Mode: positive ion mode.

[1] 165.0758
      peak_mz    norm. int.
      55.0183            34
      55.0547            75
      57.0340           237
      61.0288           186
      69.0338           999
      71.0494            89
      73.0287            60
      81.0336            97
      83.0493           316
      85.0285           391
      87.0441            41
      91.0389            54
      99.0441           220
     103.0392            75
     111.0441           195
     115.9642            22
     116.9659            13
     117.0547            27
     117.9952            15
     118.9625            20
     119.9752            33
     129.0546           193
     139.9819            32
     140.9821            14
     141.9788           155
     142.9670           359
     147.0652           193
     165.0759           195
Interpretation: The ion is C6H13O5+. (p = 1.00). Eluted at 0.0 min.
Ranked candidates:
- Mannitol, OCC(O)C(O)C(O)C(O)CO as [M+H-H2O]+, p=0.30
- 1,5-anhydro-glucitol, OCC1OCC(O)C(O)C1O as [M+H]+, p=0.08
- 2-(hydroxymethyl)pentane-1,2,3,4,5-pentol, OCC(O)C(O)C(O)(CO)CO as [M+H-H2O]+, p=0.04
- OCC(O)C(O)C(O)CC(O)O as [M+H-H2O]+ (in silico), p=0.03
- none of these, p=0.55
Assigned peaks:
- 55.0547 = C4H7+
- 57.0340 = C3H5O+
- 61.0288 = C2H5O2+
- 69.0338 = C4H5O+ (loss of C2H8O4)
- 71.0494 = C4H7O+ (loss of C2H6O4)
- 73.0287 = C3H5O2+ (loss of C3H8O3)
- 81.0336 = C5H5O+ (loss of CH8O4)
- 83.0493 = C5H7O+ (loss of CH6O4)
- 85.0285 = C4H5O2+ (loss of C2H8O3)
- 87.0441 = C4H7O2+ (loss of C2H6O3)
- 91.0389 = C3H7O3+ (loss of C3H6O2)
- 99.0441 = C5H7O2+ (loss of CH6O3)
- 103.0392 = C4H7O3+ (loss of C2H6O2)
- 111.0441 = C6H7O2+ (loss of 3 H2O)
- 129.0546 = C6H9O3+ (loss of 2 H2O)
- 147.0652 = C6H11O4+ (loss of H2O)
- 165.0759 = C6H13O5+ (precursor)

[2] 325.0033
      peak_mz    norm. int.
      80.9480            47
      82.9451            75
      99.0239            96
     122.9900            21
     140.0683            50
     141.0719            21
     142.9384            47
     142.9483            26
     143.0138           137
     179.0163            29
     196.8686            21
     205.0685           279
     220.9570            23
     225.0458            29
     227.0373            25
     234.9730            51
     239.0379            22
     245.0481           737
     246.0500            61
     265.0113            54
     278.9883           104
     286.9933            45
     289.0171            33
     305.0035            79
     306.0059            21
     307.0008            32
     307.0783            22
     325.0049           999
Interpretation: No annotation. Eluted at 0.3 min.

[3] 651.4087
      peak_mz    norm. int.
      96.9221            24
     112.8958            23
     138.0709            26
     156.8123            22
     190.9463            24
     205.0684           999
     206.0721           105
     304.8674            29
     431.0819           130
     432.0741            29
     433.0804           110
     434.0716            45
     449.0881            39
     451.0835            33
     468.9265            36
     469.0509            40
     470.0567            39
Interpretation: No annotation. Eluted at 0.3 min.

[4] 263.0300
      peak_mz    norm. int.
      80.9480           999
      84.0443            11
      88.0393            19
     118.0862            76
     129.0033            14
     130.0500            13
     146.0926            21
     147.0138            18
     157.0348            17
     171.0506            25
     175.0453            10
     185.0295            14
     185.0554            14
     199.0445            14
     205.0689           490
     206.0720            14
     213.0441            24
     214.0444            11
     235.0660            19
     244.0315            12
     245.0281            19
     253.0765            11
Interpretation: Unassigned. Eluted at 0.3 min.

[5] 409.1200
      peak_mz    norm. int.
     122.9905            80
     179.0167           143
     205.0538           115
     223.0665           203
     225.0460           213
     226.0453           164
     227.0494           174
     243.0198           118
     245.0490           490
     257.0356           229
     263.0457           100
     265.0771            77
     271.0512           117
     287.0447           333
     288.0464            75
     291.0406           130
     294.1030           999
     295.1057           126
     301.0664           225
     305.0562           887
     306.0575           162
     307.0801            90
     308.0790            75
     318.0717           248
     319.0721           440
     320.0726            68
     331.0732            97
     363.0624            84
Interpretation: Not annotated. Eluted at 0.3 min.

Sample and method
Source given for the study: environmental samples
Instrument: Q Exactive
Preparation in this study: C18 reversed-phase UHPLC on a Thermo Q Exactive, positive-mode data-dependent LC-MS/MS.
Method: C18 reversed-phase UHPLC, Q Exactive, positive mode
Dataset: EMP 500 Metabolomics
